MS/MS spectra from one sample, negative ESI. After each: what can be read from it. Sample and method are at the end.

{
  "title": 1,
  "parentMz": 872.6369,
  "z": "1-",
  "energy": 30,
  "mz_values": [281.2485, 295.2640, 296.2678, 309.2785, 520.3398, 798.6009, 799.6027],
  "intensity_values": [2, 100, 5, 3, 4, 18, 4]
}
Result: Fragments: 798.6009 C45H85NO8P-, 295.2640 C19H35O2-. [M+CH3COO]- of PC 19:1_19:1, C46H88NO8P (rule-based lipid annotation). Double-bond positions are not determined. It comes off at 15.6 min.

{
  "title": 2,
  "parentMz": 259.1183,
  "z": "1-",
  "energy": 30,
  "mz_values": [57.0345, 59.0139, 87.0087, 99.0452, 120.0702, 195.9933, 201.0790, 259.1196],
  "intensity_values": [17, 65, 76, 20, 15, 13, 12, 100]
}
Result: Main product ions: 87.0087 C3H3O3-, 59.0139 C2H3O2-. Ion formula C12H19O6-; adduct and structure open. It comes off at 15.5 min.

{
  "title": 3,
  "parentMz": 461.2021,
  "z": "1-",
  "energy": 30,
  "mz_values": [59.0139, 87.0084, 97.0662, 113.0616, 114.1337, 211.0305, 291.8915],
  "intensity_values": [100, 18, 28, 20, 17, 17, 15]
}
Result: Ion formula C21H33O11-; adduct and structure open. It comes off at 15.6 min.

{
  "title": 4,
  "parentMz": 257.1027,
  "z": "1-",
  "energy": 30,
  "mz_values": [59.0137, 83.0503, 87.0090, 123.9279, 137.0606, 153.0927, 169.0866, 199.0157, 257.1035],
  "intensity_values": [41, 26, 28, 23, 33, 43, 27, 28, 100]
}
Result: Peaks explained: 153.0927 C9H13O2-, 137.0606 C8H9O2-, 59.0137 C2H3O2-. Ion formula C12H17O6-; adduct and structure open. It comes off at 15.5 min.

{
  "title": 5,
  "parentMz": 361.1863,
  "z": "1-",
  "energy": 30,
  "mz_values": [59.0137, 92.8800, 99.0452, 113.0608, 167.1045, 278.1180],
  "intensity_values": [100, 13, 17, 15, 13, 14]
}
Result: Peaks explained: 99.0452 C5H7O2-, 59.0137 C2H3O2-. Ion formula C17H29O8-; adduct and structure open. It comes off at 15.6 min.

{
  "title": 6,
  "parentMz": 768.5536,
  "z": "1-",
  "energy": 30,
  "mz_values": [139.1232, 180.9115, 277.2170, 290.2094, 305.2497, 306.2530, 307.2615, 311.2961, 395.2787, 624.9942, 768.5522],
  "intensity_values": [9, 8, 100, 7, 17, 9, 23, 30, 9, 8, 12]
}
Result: Fragment formulas: 311.2961 C20H39O2-, 277.2170 C18H29O2-. Likely formula C43H80NO8P ([M-H]-, ion C43H79NO8P-). Class: Glycerophospholipids. It comes off at 15.5 min.

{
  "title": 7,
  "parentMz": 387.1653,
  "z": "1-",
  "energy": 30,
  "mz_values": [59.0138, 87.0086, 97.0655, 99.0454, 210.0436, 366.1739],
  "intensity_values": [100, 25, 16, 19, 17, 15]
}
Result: Fragment formulas: 99.0454 C5H7O2-, 97.0655 C6H9O-, 87.0086 C3H3O3-, 59.0138 C2H3O2-. Ion formula C18H27O9-; adduct and structure open. It comes off at 15.6 min.

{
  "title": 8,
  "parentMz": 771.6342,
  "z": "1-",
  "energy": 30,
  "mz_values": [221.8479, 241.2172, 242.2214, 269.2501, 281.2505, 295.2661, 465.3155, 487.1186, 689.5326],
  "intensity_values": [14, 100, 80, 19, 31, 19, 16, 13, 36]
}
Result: Unassigned. It comes off at 15.5 min.

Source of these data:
Organism: Caenorhabditis elegans
Acquired on: Thermo Orbitrap ID-X Tribrid
Sample: time: day 1 adult; genotype: osm-8(dr170) ptr-23(dr180) double mutant; material: whole worms (day 1 adults); medium: NGM plates with OP50, 51 mM NaCl; method: negative mode lipidomics, C18; sample source: C.Elegans tissue
Project: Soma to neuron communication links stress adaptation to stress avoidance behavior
